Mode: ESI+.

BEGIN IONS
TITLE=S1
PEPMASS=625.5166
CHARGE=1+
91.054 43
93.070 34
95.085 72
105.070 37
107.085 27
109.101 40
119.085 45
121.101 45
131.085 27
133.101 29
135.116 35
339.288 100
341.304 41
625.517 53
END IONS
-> Ion C41H69O4+, likely [M+H-H2O]+ of C41H70O5; structure open. Eluted at 2796 s.
Fragment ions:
  625.517 C41H69O4+ precursor
  341.304 C21H41O3+
  339.288 C21H39O3+
  135.116 C10H15+
  133.101 C10H13+
  131.085 C10H11+
  121.101 C9H13+
  119.085 C9H11+
  109.101 C8H13+
  107.085 C8H11+
  105.070 C8H9+
  95.085 C7H11+
  93.070 C7H9+
  91.054 C7H7+

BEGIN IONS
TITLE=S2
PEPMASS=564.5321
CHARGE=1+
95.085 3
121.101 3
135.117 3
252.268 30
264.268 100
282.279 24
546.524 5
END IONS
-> Head-group and chain ions give ceramide: Cer 18:1;O2/18:1, C36H69NO3, [M+H]+. Eluted at 2807 s.
Fragment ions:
  546.524 C36H68NO2+ (loss of H2O)
  282.279 C18H36NO+
  264.268 C18H34N+
  252.268 C17H34N+

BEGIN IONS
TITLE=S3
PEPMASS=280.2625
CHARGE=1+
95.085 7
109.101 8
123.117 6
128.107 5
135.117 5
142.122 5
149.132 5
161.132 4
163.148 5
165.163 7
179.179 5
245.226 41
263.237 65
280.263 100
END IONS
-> Ion formula C18H34NO+; adduct and structure open. Eluted at 2837 s.
Fragment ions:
  280.263 C18H34NO+ precursor
  263.237 C18H31O+ (loss of NH3)
  245.226 C18H29+ (loss of H2O + NH3)
  179.179 C13H23+ (loss of C5H11NO)
  165.163 C12H21+ (loss of C6H13NO)
  163.148 C12H19+ (loss of C6H15NO)
  149.132 C11H17+ (loss of C7H17NO)
  142.122 C8H16NO+ (loss of C10H18)
  135.117 C10H15+ (loss of C8H19NO)
  128.107 C7H14NO+ (loss of C11H20)
  123.117 C9H15+ (loss of C9H19NO)
  109.101 C8H13+ (loss of C10H21NO)
  95.085 C7H11+ (loss of C11H23NO)

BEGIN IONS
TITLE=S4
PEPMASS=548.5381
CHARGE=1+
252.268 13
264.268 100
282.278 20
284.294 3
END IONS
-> Ion formula C36H70NO2+; adduct and structure open. Likely class: Sphingolipids. Eluted at 2873 s.
Fragment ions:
  282.278 C18H36NO+
  264.268 C18H34N+
  252.268 C17H34N+

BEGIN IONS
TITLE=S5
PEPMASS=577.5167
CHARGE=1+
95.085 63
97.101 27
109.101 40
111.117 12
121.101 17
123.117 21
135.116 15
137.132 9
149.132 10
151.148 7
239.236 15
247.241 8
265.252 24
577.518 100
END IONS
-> Ion formula C37H69O4+; adduct and structure open. Eluted at 2883 s.
Fragment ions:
  577.518 C37H69O4+ precursor
  265.252 C18H33O+
  247.241 C18H31+
  239.236 C16H31O+
  151.148 C11H19+
  149.132 C11H17+
  137.132 C10H17+
  135.116 C10H15+
  123.117 C9H15+
  121.101 C9H13+
  111.117 C8H15+
  109.101 C8H13+
  97.101 C7H13+
  95.085 C7H11+

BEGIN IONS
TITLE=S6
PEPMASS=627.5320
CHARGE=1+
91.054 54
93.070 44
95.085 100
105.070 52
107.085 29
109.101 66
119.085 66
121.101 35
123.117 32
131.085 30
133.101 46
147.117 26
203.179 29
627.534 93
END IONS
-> Ion C41H71O4+, likely [M+H-H2O]+ of C41H72O5; structure open. Eluted at 2889 s.
Fragment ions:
  627.534 C41H71O4+ precursor
  203.179 C15H23+
  147.117 C11H15+
  133.101 C10H13+
  131.085 C10H11+
  123.117 C9H15+
  121.101 C9H13+
  119.085 C9H11+
  109.101 C8H13+
  107.085 C8H11+
  105.070 C8H9+
  95.085 C7H11+
  93.070 C7H9+
  91.054 C7H7+

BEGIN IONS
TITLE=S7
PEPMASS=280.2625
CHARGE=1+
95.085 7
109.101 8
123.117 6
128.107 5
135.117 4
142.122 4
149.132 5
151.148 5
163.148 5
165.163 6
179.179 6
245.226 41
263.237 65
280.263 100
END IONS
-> Ion formula C18H34NO+; adduct and structure open. Eluted at 2903 s.
Fragment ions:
  280.263 C18H34NO+ precursor
  263.237 C18H31O+ (loss of NH3)
  245.226 C18H29+ (loss of H2O + NH3)
  179.179 C13H23+ (loss of C5H11NO)
  165.163 C12H21+ (loss of C6H13NO)
  163.148 C12H19+ (loss of C6H15NO)
  151.148 C11H19+ (loss of C7H15NO)
  149.132 C11H17+ (loss of C7H17NO)
  142.122 C8H16NO+ (loss of C10H18)
  135.117 C10H15+ (loss of C8H19NO)
  128.107 C7H14NO+ (loss of C11H20)
  123.117 C9H15+ (loss of C9H19NO)
  109.101 C8H13+ (loss of C10H21NO)
  95.085 C7H11+ (loss of C11H23NO)

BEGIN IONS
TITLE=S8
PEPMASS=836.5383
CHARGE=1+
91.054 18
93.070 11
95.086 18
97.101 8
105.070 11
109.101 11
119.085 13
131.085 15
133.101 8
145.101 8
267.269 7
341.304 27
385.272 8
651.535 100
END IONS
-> PS 40:6, C46H78NO10P, [M+H]+; phosphatidylserine by its class-specific fragments. Eluted at 2913 s.
Fragment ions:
  651.535 C43H71O4+ (loss of C3H8NO6P)
  341.304 C21H41O3+
  145.101 C11H13+
  133.101 C10H13+
  131.085 C10H11+
  119.085 C9H11+
  109.101 C8H13+
  105.070 C8H9+
  97.101 C7H13+
  95.086 C7H11+
  93.070 C7H9+
  91.054 C7H7+

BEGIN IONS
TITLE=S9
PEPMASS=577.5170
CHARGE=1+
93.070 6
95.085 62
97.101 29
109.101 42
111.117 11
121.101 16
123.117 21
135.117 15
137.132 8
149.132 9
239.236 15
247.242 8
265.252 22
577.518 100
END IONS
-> Ion formula C37H69O4+; adduct and structure open. Eluted at 2944 s.
Fragment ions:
  577.518 C37H69O4+ precursor
  265.252 C18H33O+
  247.242 C18H31+
  239.236 C16H31O+
  149.132 C11H17+
  137.132 C10H17+
  135.117 C10H15+
  123.117 C9H15+
  121.101 C9H13+
  111.117 C8H15+
  109.101 C8H13+
  97.101 C7H13+
  95.085 C7H11+
  93.070 C7H9+

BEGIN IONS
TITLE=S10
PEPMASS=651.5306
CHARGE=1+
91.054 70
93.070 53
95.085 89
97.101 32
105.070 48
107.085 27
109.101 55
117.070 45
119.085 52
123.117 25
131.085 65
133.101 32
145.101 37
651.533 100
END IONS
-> Ion C43H71O4+, likely [M+H-H2O]+ of C43H72O5; structure open. Eluted at 2970 s.
Fragment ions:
  651.533 C43H71O4+ precursor
  145.101 C11H13+
  133.101 C10H13+
  131.085 C10H11+
  123.117 C9H15+
  119.085 C9H11+
  117.070 C9H9+
  109.101 C8H13+
  107.085 C8H11+
  105.070 C8H9+
  97.101 C7H13+
  95.085 C7H11+
  93.070 C7H9+
  91.054 C7H7+

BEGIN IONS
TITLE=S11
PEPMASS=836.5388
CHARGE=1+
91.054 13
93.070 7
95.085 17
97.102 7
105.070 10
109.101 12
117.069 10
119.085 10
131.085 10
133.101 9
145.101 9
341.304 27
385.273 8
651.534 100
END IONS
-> Level 3: PS 40:6 | C46H78NO10P | [M+H]+. Eluted at 2977 s.
Fragment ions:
  385.273 C25H37O3+
  341.304 C21H41O3+
  145.101 C11H13+
  133.101 C10H13+
  131.085 C10H11+
  119.085 C9H11+
  117.069 C9H9+
  109.101 C8H13+
  105.070 C8H9+
  97.102 C7H13+
  95.085 C7H11+
  93.070 C7H9+
  91.054 C7H7+

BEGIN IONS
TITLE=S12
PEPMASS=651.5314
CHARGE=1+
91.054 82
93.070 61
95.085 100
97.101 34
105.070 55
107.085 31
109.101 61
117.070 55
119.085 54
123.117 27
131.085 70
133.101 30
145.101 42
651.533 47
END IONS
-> Ion C43H71O4+, likely [M+H-H2O]+ of C43H72O5; structure open. Eluted at 3032 s.
Fragment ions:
  651.533 C43H71O4+ precursor
  145.101 C11H13+
  133.101 C10H13+
  131.085 C10H11+
  123.117 C9H15+
  119.085 C9H11+
  117.070 C9H9+
  109.101 C8H13+
  107.085 C8H11+
  105.070 C8H9+
  97.101 C7H13+
  95.085 C7H11+
  93.070 C7H9+
  91.054 C7H7+

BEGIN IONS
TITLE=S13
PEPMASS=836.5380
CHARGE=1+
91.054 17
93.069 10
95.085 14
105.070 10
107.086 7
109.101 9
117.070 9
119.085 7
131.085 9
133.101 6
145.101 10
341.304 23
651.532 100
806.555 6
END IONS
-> Lipid: PS 40:6 (C46H78NO10P, [M+H]+). Eluted at 3039 s.
Fragment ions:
  341.304 C21H41O3+
  145.101 C11H13+
  133.101 C10H13+
  131.085 C10H11+
  119.085 C9H11+
  117.070 C9H9+
  109.101 C8H13+
  107.086 C8H11+
  105.070 C8H9+
  95.085 C7H11+
  93.069 C7H9+
  91.054 C7H7+

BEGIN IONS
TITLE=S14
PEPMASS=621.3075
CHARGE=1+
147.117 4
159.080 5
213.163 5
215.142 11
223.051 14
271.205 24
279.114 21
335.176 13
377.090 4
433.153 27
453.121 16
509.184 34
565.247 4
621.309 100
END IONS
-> Ion C33H51O7P2+, likely [M+H]+ of C33H50O7P2; structure open. Eluted at 3061 s.
Fragment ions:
  621.309 C33H51O7P2+ precursor
  565.247 C29H43O7P2+ (loss of C4H8)
  509.184 C25H35O7P2+ (loss of C8H16)
  453.121 C21H27O7P2+ (loss of C12H24)
  433.153 C19H31O7P2+ (loss of C14H20)
  377.090 C15H23O7P2+
  335.176 C19H28O3P+
  279.114 C15H20O3P+
  271.205 C19H27O+
  223.051 C11H12O3P+
  215.142 C15H19O+
  213.163 C16H21+
  159.080 C11H11O+
  147.117 C11H15+
Structure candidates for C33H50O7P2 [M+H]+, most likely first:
  CC(C)(C)c1ccc(OP2OCC3(CO2)COP(=O)(Oc2ccc(C(C)(C)C)cc2C(C)(C)C)OC3)c(C(C)(C)C)c1 (0.30)
  CC(C)(C)c1ccc(OP2(=O)OCC3(CO2)COP(=O)(c2ccc(C(C)(C)C)cc2C(C)(C)C)OC3)c(C(C)(C)C)c1 (in silico) (0.04)
  not listed (0.66)

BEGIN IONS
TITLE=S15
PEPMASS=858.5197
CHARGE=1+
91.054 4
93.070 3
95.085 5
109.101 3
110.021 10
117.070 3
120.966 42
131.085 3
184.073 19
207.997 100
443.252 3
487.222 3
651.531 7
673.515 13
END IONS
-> Ion C46H78NNaO10P+, likely [M+Na]+ of C46H78NO10P; structure open. Eluted at 3066 s.
Fragment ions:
  207.997 C3H8NNaO6P+
  110.021 C3H5NNaO2+
  95.085 C7H11+
  91.054 C7H7+

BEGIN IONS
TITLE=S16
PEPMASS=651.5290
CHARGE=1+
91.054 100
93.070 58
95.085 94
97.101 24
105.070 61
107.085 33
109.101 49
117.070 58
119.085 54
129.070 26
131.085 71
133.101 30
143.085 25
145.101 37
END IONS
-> Ion C43H71O4+, likely [M+H-H2O]+ of C43H72O5; structure open. Eluted at 3096 s.
Fragment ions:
  145.101 C11H13+
  143.085 C11H11+
  133.101 C10H13+
  131.085 C10H11+
  129.070 C10H9+
  119.085 C9H11+
  117.070 C9H9+
  109.101 C8H13+
  107.085 C8H11+
  105.070 C8H9+
  97.101 C7H13+
  95.085 C7H11+
  93.070 C7H9+
  91.054 C7H7+

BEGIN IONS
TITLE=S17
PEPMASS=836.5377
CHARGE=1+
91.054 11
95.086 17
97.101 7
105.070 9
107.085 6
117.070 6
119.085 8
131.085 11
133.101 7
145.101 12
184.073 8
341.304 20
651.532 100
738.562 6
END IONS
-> Fragments are those of a phosphatidylserine. Mass fits PS 40:6, C46H78NO10P, as [M+H]+. Only the total of carbons and double bonds is known. Eluted at 3102 s.
Fragment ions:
  341.304 C21H41O3+
  145.101 C11H13+
  133.101 C10H13+
  131.085 C10H11+
  119.085 C9H11+
  117.070 C9H9+
  107.085 C8H11+
  105.070 C8H9+
  97.101 C7H13+
  95.086 C7H11+
  91.054 C7H7+

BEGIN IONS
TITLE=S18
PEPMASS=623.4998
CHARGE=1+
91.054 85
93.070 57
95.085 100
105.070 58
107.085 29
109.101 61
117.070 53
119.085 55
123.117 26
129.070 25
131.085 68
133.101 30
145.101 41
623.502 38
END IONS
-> Ion C41H67O4+, likely [M+H-H2O]+ of C41H68O5; structure open. Eluted at 3115 s.
Fragment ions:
  623.502 C41H67O4+ precursor
  145.101 C11H13+
  133.101 C10H13+
  131.085 C10H11+
  129.070 C10H9+
  123.117 C9H15+
  119.085 C9H11+
  117.070 C9H9+
  109.101 C8H13+
  107.085 C8H11+
  105.070 C8H9+
  95.085 C7H11+
  93.070 C7H9+
  91.054 C7H7+

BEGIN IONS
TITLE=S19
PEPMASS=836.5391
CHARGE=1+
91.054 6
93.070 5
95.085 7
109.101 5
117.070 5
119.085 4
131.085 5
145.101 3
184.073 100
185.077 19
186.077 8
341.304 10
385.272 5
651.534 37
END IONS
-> phosphatidylserine; PS 40:6; C46H78NO10P; [M+H]+. Only the total of carbons and double bonds is known. Eluted at 3166 s.
Fragment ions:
  341.304 C21H41O3+
  131.085 C10H11+
  117.070 C9H9+
  109.101 C8H13+
  95.085 C7H11+
  93.070 C7H9+
  91.054 C7H7+

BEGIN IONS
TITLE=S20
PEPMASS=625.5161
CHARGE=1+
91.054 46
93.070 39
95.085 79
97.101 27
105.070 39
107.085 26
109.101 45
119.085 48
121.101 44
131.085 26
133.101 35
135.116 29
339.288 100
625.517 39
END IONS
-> Ion C41H69O4+, likely [M+H-H2O]+ of C41H70O5; structure open. Eluted at 3193 s.
Fragment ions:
  625.517 C41H69O4+ precursor
  339.288 C21H39O3+
  135.116 C10H15+
  133.101 C10H13+
  131.085 C10H11+
  121.101 C9H13+
  119.085 C9H11+
  109.101 C8H13+
  107.085 C8H11+
  105.070 C8H9+
  97.101 C7H13+
  95.085 C7H11+
  93.070 C7H9+
  91.054 C7H7+

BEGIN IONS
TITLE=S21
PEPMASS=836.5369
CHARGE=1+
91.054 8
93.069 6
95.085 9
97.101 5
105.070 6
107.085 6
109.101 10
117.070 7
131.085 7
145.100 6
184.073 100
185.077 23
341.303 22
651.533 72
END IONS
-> Fragments are those of a phosphatidylserine. Mass fits PS 40:6, C46H78NO10P, as [M+H]+. Only the total of carbons and double bonds is known. Eluted at 3229 s.
Fragment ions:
  341.303 C21H41O3+
  131.085 C10H11+
  117.070 C9H9+
  109.101 C8H13+
  107.085 C8H11+
  105.070 C8H9+
  97.101 C7H13+
  95.085 C7H11+
  93.069 C7H9+
  91.054 C7H7+

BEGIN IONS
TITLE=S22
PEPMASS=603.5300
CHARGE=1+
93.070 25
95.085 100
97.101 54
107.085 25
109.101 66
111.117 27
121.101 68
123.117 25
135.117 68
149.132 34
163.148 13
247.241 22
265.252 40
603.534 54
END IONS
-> Ion C39H71O4+, likely [M+H-H2O]+ of C39H72O5; structure open. Eluted at 3353 s.
Fragment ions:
  603.534 C39H71O4+ precursor
  265.252 C18H33O+
  247.241 C18H31+
  163.148 C12H19+
  149.132 C11H17+
  135.117 C10H15+
  123.117 C9H15+
  121.101 C9H13+
  111.117 C8H15+
  109.101 C8H13+
  107.085 C8H11+
  97.101 C7H13+
  95.085 C7H11+
  93.070 C7H9+

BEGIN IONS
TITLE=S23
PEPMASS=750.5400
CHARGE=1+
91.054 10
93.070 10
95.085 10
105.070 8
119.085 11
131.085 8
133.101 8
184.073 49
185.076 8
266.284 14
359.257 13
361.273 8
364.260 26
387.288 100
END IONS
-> Ion formula C43H77NO7P+; adduct and structure open. Eluted at 3365 s.
Fragment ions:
  387.288 C25H39O3+
  364.260 C18H39NO4P+
  361.273 C23H37O3+
  359.257 C23H35O3+
  266.284 C18H36N+
  184.073 C5H15NO4P+
  133.101 C10H13+
  131.085 C10H11+
  119.085 C9H11+
  105.070 C8H9+
  95.085 C7H11+
  93.070 C7H9+
  91.054 C7H7+

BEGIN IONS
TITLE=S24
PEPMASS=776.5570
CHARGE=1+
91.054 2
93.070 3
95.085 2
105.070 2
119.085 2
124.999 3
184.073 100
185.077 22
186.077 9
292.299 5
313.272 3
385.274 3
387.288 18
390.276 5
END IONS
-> Ion formula C45H79NO7P+; adduct and structure open. Likely class: Glycerophospholipids. Eluted at 3392 s.
Fragment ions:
  390.276 C20H41NO4P+
  387.288 C25H39O3+
  292.299 C20H38N+
  184.073 C5H15NO4P+

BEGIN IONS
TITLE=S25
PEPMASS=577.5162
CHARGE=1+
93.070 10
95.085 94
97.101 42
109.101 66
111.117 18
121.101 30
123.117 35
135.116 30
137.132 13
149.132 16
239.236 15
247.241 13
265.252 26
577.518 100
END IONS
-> Ion formula C37H69O4+; adduct and structure open. Likely class: Glycerolipids. Eluted at 3403 s.
Fragment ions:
  577.518 C37H69O4+ precursor
  265.252 C18H33O+
  247.241 C18H31+
  239.236 C16H31O+
  149.132 C11H17+
  137.132 C10H17+
  135.116 C10H15+
  123.117 C9H15+
  121.101 C9H13+
  111.117 C8H15+
  109.101 C8H13+
  97.101 C7H13+
  95.085 C7H11+
  93.070 C7H9+

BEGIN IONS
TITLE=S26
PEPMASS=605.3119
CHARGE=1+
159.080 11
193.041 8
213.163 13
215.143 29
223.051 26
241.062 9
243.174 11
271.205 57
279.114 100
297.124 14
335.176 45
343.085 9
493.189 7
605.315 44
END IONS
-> [M+H]+, C33H50O6P2, CC(C)(C)c1ccc(OP2OCC3(CO2)COP(Oc2ccc(C(C)(C)C)cc2C(C)(C)C)OC3)c(C(C)(C)C)c1, Bis (2,4-di-tert-butylphenyl) pentaerythritol diphosphite [level 2]. Eluted at 3429 s.
Fragment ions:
  605.315 C33H51O6P2+ precursor
  335.176 C19H28O3P+
  279.114 C15H20O3P+
  271.205 C19H27O+
  243.174 C17H23O+
  223.051 C11H12O3P+
  215.143 C15H19O+
  213.163 C16H21+
  159.080 C11H11O+

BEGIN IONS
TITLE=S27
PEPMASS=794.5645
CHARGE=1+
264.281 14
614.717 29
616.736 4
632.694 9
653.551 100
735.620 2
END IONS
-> [M+H]+ of PE 40:5, C45H80NO8P (rule-based lipid annotation). Eluted at 3452 s.
Fragment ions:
  653.551 C43H73O4+ (loss of C2H8NO4P)

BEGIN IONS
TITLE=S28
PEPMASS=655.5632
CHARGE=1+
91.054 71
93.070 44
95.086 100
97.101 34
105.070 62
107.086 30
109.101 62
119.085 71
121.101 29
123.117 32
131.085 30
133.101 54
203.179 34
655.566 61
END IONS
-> Ion C43H75O4+, likely [M+H-H2O]+ of C43H76O5; structure open. Eluted at 3479 s.
Fragment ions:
  655.566 C43H75O4+ precursor
  203.179 C15H23+
  133.101 C10H13+
  131.085 C10H11+
  123.117 C9H15+
  121.101 C9H13+
  119.085 C9H11+
  109.101 C8H13+
  107.086 C8H11+
  105.070 C8H9+
  97.101 C7H13+
  95.086 C7H11+
  93.070 C7H9+
  91.054 C7H7+

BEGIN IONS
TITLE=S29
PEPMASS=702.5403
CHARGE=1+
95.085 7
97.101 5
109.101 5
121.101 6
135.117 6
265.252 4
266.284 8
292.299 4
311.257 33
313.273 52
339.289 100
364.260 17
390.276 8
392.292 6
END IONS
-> Ion C39H77NO7P+, likely [M+H]+ of C39H76NO7P; structure open. Eluted at 3486 s.
Fragment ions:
  392.292 C20H43NO4P+
  390.276 C20H41NO4P+
  364.260 C18H39NO4P+
  339.289 C21H39O3+
  313.273 C19H37O3+
  311.257 C19H35O3+
  266.284 C18H36N+
  265.252 C18H33O+
  135.117 C10H15+
  121.101 C9H13+
  109.101 C8H13+
  97.101 C7H13+
  95.085 C7H11+

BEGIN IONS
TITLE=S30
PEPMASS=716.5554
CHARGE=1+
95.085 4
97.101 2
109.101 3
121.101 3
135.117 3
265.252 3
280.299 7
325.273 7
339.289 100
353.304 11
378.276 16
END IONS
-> Ion C40H79NO7P+, likely [M+H]+ of C40H78NO7P; structure open. Eluted at 3512 s.
Fragment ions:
  378.276 C19H41NO4P+
  353.304 C22H41O3+
  339.289 C21H39O3+
  325.273 C20H37O3+
  280.299 C19H38N+

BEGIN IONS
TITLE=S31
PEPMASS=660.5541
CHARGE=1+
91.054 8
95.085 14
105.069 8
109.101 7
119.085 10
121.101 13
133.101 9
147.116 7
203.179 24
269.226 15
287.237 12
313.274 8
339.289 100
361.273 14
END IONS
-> Best ion formula, uncertain: C41H74NO5+. Eluted at 3524 s.
Fragment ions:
  361.273 C23H37O3+
  339.289 C21H39O3+
  313.274 C19H37O3+
  287.237 C20H31O+
  269.226 C20H29+
  203.179 C15H23+
  147.116 C11H15+
  133.101 C10H13+
  121.101 C9H13+
  119.085 C9H11+
  109.101 C8H13+
  105.069 C8H9+
  95.085 C7H11+
  91.054 C7H7+

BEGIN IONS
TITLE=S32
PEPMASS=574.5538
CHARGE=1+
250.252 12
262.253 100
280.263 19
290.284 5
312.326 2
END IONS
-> Ion formula C38H72NO2+; adduct and structure open. Likely class: Fatty Acyls. Eluted at 3544 s.
Fragment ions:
  290.284 C20H36N+
  280.263 C18H34NO+
  262.253 C18H32N+
  250.252 C17H32N+

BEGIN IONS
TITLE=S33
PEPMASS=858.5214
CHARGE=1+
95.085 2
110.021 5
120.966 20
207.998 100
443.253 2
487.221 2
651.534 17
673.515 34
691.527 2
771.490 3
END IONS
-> Ion C46H78NNaO10P+, likely [M+Na]+ of C46H78NO10P; structure open. Eluted at 3556 s.
Fragment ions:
  207.998 C3H8NNaO6P+
  110.021 C3H5NNaO2+

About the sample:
Source: Mus musculus
MS platform: LTQ Orbitrap Velos
Study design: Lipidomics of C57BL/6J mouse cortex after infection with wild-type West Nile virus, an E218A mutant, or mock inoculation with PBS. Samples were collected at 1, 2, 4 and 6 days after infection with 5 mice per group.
Sample metadata: method: LC-MS/MS lipidomics, positive mode, C18 150 mm; material: brain cortex; time: 4 days; extract: MPLEx chloroform/methanol, lipid phase; treatment: West Nile virus E218A mutant; strain: C57BL/6J
Project: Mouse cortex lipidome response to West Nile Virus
